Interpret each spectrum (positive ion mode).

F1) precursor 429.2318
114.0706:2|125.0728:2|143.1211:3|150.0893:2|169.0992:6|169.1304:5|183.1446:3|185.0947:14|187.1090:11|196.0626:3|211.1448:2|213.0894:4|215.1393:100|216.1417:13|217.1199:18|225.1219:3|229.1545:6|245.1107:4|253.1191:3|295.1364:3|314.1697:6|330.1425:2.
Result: Ion C19H33N4O7+, likely [M+H]+ of C19H32N4O7; structure open. Class: Polypeptides. It comes off at 105 s.
Structure candidates for C19H32N4O7 [M+H]+, most likely first: CC(C)C(N)C(=O)NC(CC(=O)O)C(=O)N1CCCC1C(=O)NC(C(=O)O)C(C)C (in silico) (0.16) | not listed (0.84)
Peaks: m/z 169.0992 C8H13N2O2+ | m/z 187.1090 C8H15N2O3+ | m/z 215.1393 C10H19N2O3+ | m/z 217.1199 C9H17N2O4+ | m/z 229.1545 C11H21N2O3+ | m/z 314.1697 C14H24N3O5+

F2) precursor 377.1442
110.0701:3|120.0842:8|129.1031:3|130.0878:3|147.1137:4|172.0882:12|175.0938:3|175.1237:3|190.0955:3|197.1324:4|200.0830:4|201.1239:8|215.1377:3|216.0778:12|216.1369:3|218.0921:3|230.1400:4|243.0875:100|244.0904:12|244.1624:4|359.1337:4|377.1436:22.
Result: C17H20N4O6, seen as [M+H]+; assigned to Riboflavin, Cc1cc2nc3c(=O)[nH]c(=O)nc-3n(CC(O)C(O)C(O)CO)c2cc1C. Class: Pteridines and derivatives. It comes off at 168 s.
Structure candidates for C17H20N4O6 [M+H]+, most likely first: Riboflavin, Cc1cc2nc3c(=O)[nH]c(=O)nc-3n(CC(O)C(O)C(O)CO)c2cc1C (0.90) | not listed (0.10)
Peaks: m/z 172.0882 C10H10N3+ | m/z 201.1239 C9H17N2O3+ | m/z 216.0778 C11H10N3O2+ | m/z 359.1337 C17H19N4O5+ | m/z 377.1436 C17H21N4O6+ (precursor)

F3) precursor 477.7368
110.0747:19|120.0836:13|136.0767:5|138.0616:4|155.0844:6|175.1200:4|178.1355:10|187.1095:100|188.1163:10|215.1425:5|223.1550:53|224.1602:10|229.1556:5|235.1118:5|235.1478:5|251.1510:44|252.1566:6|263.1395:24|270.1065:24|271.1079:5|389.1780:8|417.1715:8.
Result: No annotation. It comes off at 212 s.

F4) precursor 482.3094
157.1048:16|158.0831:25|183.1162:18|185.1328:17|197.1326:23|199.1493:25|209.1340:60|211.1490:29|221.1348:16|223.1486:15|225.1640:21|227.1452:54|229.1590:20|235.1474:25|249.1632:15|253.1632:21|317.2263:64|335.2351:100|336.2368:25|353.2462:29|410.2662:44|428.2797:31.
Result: Ion C26H44NO7+, likely [M+H]+ of C26H43NO7; structure open. Class: Steroids and steroid derivatives. It comes off at 228 s.
Structure candidates for C26H43NO7 [M+H]+, most likely first: CC(CCC(=O)NCC(=O)O)C1CCC2C3C(O)CC4C(O)C(O)CCC4(C)C3CC(O)C12C (0.06) | CC(CCC(=O)NCC(=O)O)C1CCC2C3C(O)C(O)C4CC(O)CCC4(C)C3CC(O)C12C (in silico) (0.05) | CC(CCC(=O)NCC(=O)O)C1CCC2C3C(O)CC4CC(O)CC(O)C4(C)C3CC(O)C12C (in silico) (0.03) | not listed (0.86)
Peaks: m/z 158.0831 C7H12NO3+ | m/z 183.1162 C14H15+ | m/z 185.1328 C14H17+ | m/z 197.1326 C15H17+ | m/z 199.1493 C15H19+ | m/z 209.1340 C16H17+ | m/z 211.1490 C16H19+ | m/z 221.1348 C17H17+ | m/z 223.1486 C17H19+ | m/z 225.1640 C17H21+ | m/z 227.1452 C16H19O+ | m/z 229.1590 C16H21O+ | m/z 235.1474 C18H19+ | m/z 249.1632 C19H21+ | m/z 253.1632 C11H25O6+ | m/z 317.2263 C24H29+ | m/z 335.2351 C24H31O+ | m/z 353.2462 C24H33O2+ | m/z 428.2797 C26H38NO4+

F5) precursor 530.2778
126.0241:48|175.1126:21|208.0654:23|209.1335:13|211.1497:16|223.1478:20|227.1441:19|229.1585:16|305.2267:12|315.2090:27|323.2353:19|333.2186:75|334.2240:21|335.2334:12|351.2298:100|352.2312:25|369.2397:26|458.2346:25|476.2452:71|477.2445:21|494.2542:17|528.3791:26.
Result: Ion C26H44NO8S+, likely [M+H]+ of C26H43NO8S; structure open. Class: Steroids and steroid derivatives. It comes off at 230 s.
Structure candidates for C26H43NO8S [M+H]+, most likely first: CC(C=CC(=O)NCCS(=O)(=O)O)C1CCC2C3C(O)C(O)C4CC(O)CCC4(C)C3CC(O)C12C (0.10) | not listed (0.90)
Peaks: m/z 175.1126 C12H15O+ | m/z 208.0654 C7H14NO4S+ | m/z 209.1335 C16H17+ | m/z 223.1478 C17H19+ | m/z 229.1585 C16H21O+ | m/z 315.2090 C24H27+ | m/z 323.2353 C23H31O+ | m/z 333.2186 C24H29O+ | m/z 351.2298 C24H31O2+ | m/z 369.2397 C24H33O3+ | m/z 458.2346 C26H36NO4S+ | m/z 476.2452 C26H38NO5S+ | m/z 494.2542 C26H40NO6S+

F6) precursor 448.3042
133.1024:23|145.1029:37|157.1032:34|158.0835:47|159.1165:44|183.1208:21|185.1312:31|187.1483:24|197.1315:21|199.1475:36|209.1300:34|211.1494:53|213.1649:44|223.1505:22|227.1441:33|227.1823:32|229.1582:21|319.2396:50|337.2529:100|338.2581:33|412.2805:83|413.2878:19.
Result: Composition C26H42NO5+; not identified further. Class: Steroids and steroid derivatives. It comes off at 253 s.
Peaks: m/z 133.1024 C10H13+ | m/z 145.1029 C11H13+ | m/z 157.1032 C12H13+ | m/z 159.1165 C12H15+ | m/z 185.1312 C14H17+ | m/z 187.1483 C14H19+ | m/z 197.1315 C15H17+ | m/z 199.1475 C15H19+ | m/z 211.1494 C16H19+ | m/z 213.1649 C16H21+ | m/z 223.1505 C17H19+ | m/z 227.1441 C16H19O+ | m/z 227.1823 C17H23+ | m/z 229.1582 C16H21O+ | m/z 319.2396 C24H31+ | m/z 337.2529 C24H33O+ | m/z 412.2805 C26H38NO3+

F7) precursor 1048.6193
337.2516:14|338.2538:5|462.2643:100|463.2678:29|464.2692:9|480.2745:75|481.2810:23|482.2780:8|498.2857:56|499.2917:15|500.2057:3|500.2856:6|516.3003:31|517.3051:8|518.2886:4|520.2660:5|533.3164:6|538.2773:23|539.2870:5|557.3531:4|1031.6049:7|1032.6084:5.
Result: Composition C52H94N3O14S2+; not identified further. Another ion of the same compound would help confirm this. It comes off at 256 s.

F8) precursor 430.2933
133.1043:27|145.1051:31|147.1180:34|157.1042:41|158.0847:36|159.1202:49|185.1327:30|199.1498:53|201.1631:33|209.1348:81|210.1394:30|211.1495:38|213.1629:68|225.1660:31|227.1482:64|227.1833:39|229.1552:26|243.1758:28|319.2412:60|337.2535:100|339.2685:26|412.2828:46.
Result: Composition C26H40NO4+; not identified further. Class: Steroids and steroid derivatives. It comes off at 277 s.
Peaks: m/z 147.1180 C11H15+ | m/z 185.1327 C14H17+ | m/z 199.1498 C15H19+ | m/z 201.1631 C15H21+ | m/z 209.1348 C16H17+ | m/z 211.1495 C16H19+ | m/z 213.1629 C16H21+ | m/z 225.1660 C17H21+ | m/z 243.1758 C17H23O+ | m/z 319.2412 C24H31+ | m/z 337.2535 C24H33O+ | m/z 339.2685 C24H35O+ | m/z 412.2828 C26H38NO3+

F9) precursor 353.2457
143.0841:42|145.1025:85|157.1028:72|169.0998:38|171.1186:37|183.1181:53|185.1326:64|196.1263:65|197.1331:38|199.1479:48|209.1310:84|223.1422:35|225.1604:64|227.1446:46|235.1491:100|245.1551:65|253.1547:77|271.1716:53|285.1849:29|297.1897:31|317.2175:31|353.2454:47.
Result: Composition C24H33O2+; not identified further. Class: Steroids and steroid derivatives. It comes off at 281 s.
Peaks: m/z 143.0841 C11H11+ | m/z 145.1025 C11H13+ | m/z 157.1028 C12H13+ | m/z 169.0998 C13H13+ | m/z 171.1186 C13H15+ | m/z 183.1181 C14H15+ | m/z 185.1326 C14H17+ | m/z 197.1331 C15H17+ | m/z 199.1479 C15H19+ | m/z 209.1310 C16H17+ | m/z 227.1446 C16H19O+ | m/z 235.1491 C18H19+ | m/z 245.1551 C16H21O2+ | m/z 271.1716 C18H23O2+ | m/z 285.1849 C19H25O2+ | m/z 353.2454 C24H33O2+ (precursor)

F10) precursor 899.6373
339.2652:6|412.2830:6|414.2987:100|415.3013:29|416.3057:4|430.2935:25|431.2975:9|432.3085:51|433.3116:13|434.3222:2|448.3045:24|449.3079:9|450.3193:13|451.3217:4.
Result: Composition C52H87N2O10+; not identified further. Class: Steroids and steroid derivatives. It comes off at 286 s.
Peaks: m/z 412.2830 C26H38NO3+ | m/z 414.2987 C26H40NO3+ | m/z 430.2935 C26H40NO4+

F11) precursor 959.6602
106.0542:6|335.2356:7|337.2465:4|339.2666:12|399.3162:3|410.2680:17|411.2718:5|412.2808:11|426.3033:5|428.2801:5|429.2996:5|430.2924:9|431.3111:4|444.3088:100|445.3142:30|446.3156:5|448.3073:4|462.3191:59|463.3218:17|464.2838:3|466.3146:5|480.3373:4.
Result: Ion formula probably C54H91N2O12+. Another ion of the same compound would help confirm this. It comes off at 293 s.
Peaks: m/z 410.2680 C26H36NO3+ | m/z 428.2801 C26H38NO4+ | m/z 480.3373 C27H46NO6+

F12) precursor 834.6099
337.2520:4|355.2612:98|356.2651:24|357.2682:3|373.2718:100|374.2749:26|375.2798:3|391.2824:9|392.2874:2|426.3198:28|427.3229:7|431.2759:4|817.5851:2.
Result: Composition C48H84NO10+; not identified further. Class: Steroids and steroid derivatives. It comes off at 299 s.
Peaks: m/z 337.2520 C24H33O+ | m/z 355.2612 C24H35O2+ | m/z 373.2718 C24H37O3+ | m/z 391.2824 C24H39O4+

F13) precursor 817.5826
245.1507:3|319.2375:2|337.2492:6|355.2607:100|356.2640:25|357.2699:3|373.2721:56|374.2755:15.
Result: Composition C48H81O10+; not identified further. Class: Steroids and steroid derivatives. It comes off at 300 s.
Structure candidates for C24H40O5 [2M+H]+, most likely first: cholic acid, CC(CCC(=O)O)C1CCC2C3C(O)CC4CC(O)CCC4(C)C3CC(O)C12C (0.30) | not listed (0.70)
Peaks: m/z 337.2492 C24H33O+ | m/z 355.2607 C24H35O2+ | m/z 373.2721 C24H37O3+

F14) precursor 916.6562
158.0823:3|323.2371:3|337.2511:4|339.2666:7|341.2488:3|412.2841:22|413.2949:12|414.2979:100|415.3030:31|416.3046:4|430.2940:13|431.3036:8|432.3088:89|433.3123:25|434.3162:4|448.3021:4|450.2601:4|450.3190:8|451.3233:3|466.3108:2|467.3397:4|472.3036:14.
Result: Composition C52H90N3O10+; not identified further. Another ion of the same compound would help confirm this. It comes off at 304 s.

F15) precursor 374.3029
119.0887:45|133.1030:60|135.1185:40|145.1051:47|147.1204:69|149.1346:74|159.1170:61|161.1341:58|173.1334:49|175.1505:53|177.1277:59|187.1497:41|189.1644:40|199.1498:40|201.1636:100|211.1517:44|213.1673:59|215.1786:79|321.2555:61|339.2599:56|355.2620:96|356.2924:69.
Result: Level 3: related to the [M+H-H2O]+ ion of glycodeoxycholic acid, CC(CCC(=O)NCC(=O)O)C1CCC2C3CCC4CC(O)CCC4(C)C3CC(O)C12C, with -C2H2O2 (-58.0055 Da). That gives C24H40NO2+. The formula is firmer than the structure. It comes off at 306 s.
Peaks: m/z 133.1030 C10H13+ | m/z 135.1185 C10H15+ | m/z 149.1346 C11H17+ | m/z 159.1170 C12H15+ | m/z 161.1341 C12H17+ | m/z 173.1334 C13H17+ | m/z 177.1277 C12H17O+ | m/z 187.1497 C14H19+ | m/z 189.1644 C14H21+ | m/z 199.1498 C15H19+ | m/z 201.1636 C15H21+ | m/z 215.1786 C16H23+ | m/z 321.2555 C24H33+ | m/z 356.2924 C24H38NO+

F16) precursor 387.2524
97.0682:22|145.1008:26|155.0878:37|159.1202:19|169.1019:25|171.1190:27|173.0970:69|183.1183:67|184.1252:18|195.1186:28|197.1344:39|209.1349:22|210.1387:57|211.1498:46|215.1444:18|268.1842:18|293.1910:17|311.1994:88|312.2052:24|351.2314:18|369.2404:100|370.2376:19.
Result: Composition C24H35O4+; not identified further. It comes off at 308 s.
Peaks: m/z 145.1008 C11H13+ | m/z 169.1019 C13H13+ | m/z 171.1190 C13H15+ | m/z 173.0970 C12H13O+ | m/z 183.1183 C14H15+ | m/z 195.1186 C15H15+ | m/z 197.1344 C15H17+ | m/z 209.1349 C16H17+ | m/z 211.1498 C16H19+ | m/z 215.1444 C15H19O+ | m/z 293.1910 C21H25O+ | m/z 311.1994 C21H27O2+ | m/z 351.2314 C24H31O2+ | m/z 369.2404 C24H33O3+

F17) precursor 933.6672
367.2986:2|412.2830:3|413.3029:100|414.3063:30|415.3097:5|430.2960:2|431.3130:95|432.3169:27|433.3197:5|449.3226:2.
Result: Composition C54H93O12+; not identified further. Class: Steroids and steroid derivatives. It comes off at 313 s.
Structure candidates for C27H46O6 [2M+H]+, most likely first: CC(CCC(O)C(C)C(=O)O)C1CCC2C3C(O)CC4CC(O)CCC4(C)C3CC(O)C12C (0.30) | CC(CCCC(C)(O)C(=O)O)C1CCC2C3C(O)CC4CC(O)CCC4(C)C3CC(O)C12C (0.08) | CC(CCCC(CO)C(=O)O)C1CCC2C3C(O)CC4CC(O)CCC4(C)C3CC(O)C12C (0.06) | CC(CCCC(C)C1C(O)CC2C3C(O)CC4CC(O)CCC4(C)C3CC(O)C21C)C(=O)O (0.04) | not listed (0.52)
Peaks: m/z 413.3029 C27H41O3+ | m/z 431.3130 C27H43O4+

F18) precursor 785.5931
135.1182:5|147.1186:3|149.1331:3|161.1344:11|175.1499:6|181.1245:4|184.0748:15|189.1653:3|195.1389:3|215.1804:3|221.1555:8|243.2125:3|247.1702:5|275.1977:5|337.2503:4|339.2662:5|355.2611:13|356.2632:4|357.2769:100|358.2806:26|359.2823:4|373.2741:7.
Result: Composition C48H81O8+; not identified further. Class: Steroids and steroid derivatives. It comes off at 318 s.
Structure candidates for C24H40O4 [2M+H]+, most likely first: Deoxycholic acid, CC(CCC(=O)O)C1CCC2C3CCC4CC(O)CCC4(C)C3CC(O)C12C (0.30) | ChenoDeoxyCholic acid, CC(CCC(=O)O)C1CCC2C3C(O)CC4CC(O)CCC4(C)C3CCC12C (0.13) | Hyodeoxycholic acid, CC(CCC(=O)O)C1CCC2C3CC(O)C4CC(O)CCC4(C)C3CCC12C (0.05) | CC(CCC(=O)O)C1CCC2C3CCC4CC(O)CCC4(C)C3C(O)CC12C (0.04) | 1beta,3alpha-Dihydroxy-5beta-cholan-24-oic Acid, CC(CCC(=O)O)C1CCC2C3CCC4CC(O)CC(O)C4(C)C3CCC12C (0.03) | not listed (0.45)
Peaks: m/z 135.1182 C10H15+ | m/z 161.1344 C12H17+ | m/z 175.1499 C13H19+ | m/z 221.1555 C14H21O2+ | m/z 247.1702 C16H23O2+ | m/z 339.2662 C24H35O+ | m/z 355.2611 C24H35O2+ | m/z 357.2769 C24H37O2+ | m/z 373.2741 C24H37O3+

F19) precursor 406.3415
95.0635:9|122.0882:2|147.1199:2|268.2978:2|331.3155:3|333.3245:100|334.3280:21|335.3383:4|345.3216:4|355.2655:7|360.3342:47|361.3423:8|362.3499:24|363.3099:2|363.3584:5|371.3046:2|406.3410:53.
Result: Ion C24H44N3O2+, likely [M+H]+ of C24H43N3O2; structure open. Class: Carboxylic acids and derivatives. It comes off at 329 s.
Peaks: m/z 333.3245 C22H41N2+ | m/z 360.3342 C23H42N3+ | m/z 362.3499 C23H44N3+ | m/z 406.3410 C24H44N3O2+ (precursor)

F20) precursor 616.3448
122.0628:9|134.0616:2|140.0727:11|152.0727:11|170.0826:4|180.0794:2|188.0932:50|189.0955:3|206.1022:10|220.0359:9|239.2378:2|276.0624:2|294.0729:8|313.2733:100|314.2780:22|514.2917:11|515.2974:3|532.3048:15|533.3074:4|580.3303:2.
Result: Ion C27H55NO12P+, likely [M+H]+ of C27H54NO12P; structure open. Class: Glycerophospholipids. It comes off at 344 s.
Structure candidates for C27H54NO12P [M+H]+, most likely first: CCCCCCCCCCCCCCCC(=O)OCC(O)COP(=O)(O)OCCNCC1(O)OCC(O)C(O)C1O (0.41) | CCCCCCCCCCCCCCCC(=O)OC(CO)COP(=O)(O)OCCNCC1(O)OCC(O)C(O)C1O (0.13) | not listed (0.46)
Peaks: m/z 140.0727 C7H10NO2+ | m/z 152.0727 C8H10NO2+ | m/z 170.0826 C8H12NO3+ | m/z 188.0932 C8H14NO4+ | m/z 206.1022 C8H16NO5+ | m/z 220.0359 C7H11NO5P+ | m/z 294.0729 C10H17NO7P+ | m/z 313.2733 C19H37O3+ | m/z 532.3048 C26H47NO8P+

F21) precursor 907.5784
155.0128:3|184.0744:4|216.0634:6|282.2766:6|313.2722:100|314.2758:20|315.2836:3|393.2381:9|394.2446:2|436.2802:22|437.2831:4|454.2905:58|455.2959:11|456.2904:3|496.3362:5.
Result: Composition C42H89N2O14P2+; not identified further. Class: Glycerophospholipids. It comes off at 353 s.
Peaks: m/z 282.2766 C18H36NO+ | m/z 313.2722 C19H37O3+

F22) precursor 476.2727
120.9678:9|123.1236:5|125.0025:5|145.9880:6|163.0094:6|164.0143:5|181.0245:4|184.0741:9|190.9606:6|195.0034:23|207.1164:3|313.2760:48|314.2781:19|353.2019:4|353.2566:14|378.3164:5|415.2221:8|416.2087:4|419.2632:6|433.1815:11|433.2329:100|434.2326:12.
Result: Tentative: LPE 16:0 (C21H44NO7P, [M+Na]+). Belongs to lysophosphatidylethanolamine. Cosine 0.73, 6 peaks. It comes off at 353 s.
Peaks: m/z 120.9678 C2H2O4P+ | m/z 313.2760 C19H37O3+ | m/z 415.2221 C19H37NaO6P+ | m/z 433.2329 C19H39NaO7P+

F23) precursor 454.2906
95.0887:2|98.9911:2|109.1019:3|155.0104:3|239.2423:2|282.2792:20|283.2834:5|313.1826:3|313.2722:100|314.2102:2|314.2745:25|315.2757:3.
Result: Level 3: LPE 16:0 | C21H44NO7P | [M+H]+. It comes off at 354 s.
Peaks: m/z 282.2792 C18H36NO+ | m/z 313.2722 C19H37O3+

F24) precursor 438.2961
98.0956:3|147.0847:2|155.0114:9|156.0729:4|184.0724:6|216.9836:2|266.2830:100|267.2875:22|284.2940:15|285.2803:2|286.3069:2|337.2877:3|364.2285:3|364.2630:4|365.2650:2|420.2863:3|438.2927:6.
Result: Tentative: LPE O-16:1 (C21H44NO6P, [M+H]+). Compound class: ether lysophosphatidylethanolamine. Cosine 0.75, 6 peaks. It comes off at 366 s.
Peaks: m/z 98.0956 C6H12N+ | m/z 266.2830 C18H36N+ | m/z 284.2940 C18H38NO+ | m/z 364.2630 C18H39NO4P+ | m/z 420.2863 C21H43NO5P+

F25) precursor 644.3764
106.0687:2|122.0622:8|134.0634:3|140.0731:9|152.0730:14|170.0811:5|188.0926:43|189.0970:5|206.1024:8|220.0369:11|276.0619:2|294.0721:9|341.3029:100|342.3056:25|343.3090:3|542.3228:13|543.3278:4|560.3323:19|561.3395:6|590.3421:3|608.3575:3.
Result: Ion C29H59NO12P+, likely [M+H]+ of C29H58NO12P; structure open. Class: Glycerophospholipids. It comes off at 372 s.
Structure candidates for C29H58NO12P [M+H]+, most likely first: CCCCCCCCCCCCCCCCCC(=O)OCC(O)COP(=O)(O)OCCNCC1(O)OCC(O)C(O)C1O (0.32) | CCCCCCCCCCCCCCCCCC(=O)OC(CO)COP(=O)(O)OCCNCC1(O)OCC(O)C(O)C1O (0.17) | not listed (0.51)
Peaks: m/z 170.0811 C8H12NO3+ | m/z 188.0926 C8H14NO4+ | m/z 206.1024 C8H16NO5+ | m/z 220.0369 C7H11NO5P+ | m/z 294.0721 C10H17NO7P+ | m/z 341.3029 C21H41O3+ | m/z 560.3323 C28H51NO8P+ | m/z 561.3395 C25H54O11P+

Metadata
Source given for the study: animalia
Instrument: maXis
Preparation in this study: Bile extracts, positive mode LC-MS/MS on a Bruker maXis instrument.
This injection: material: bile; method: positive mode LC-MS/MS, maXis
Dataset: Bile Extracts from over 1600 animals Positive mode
Tags: Bile Acids, Animals, Bile Salts
Repository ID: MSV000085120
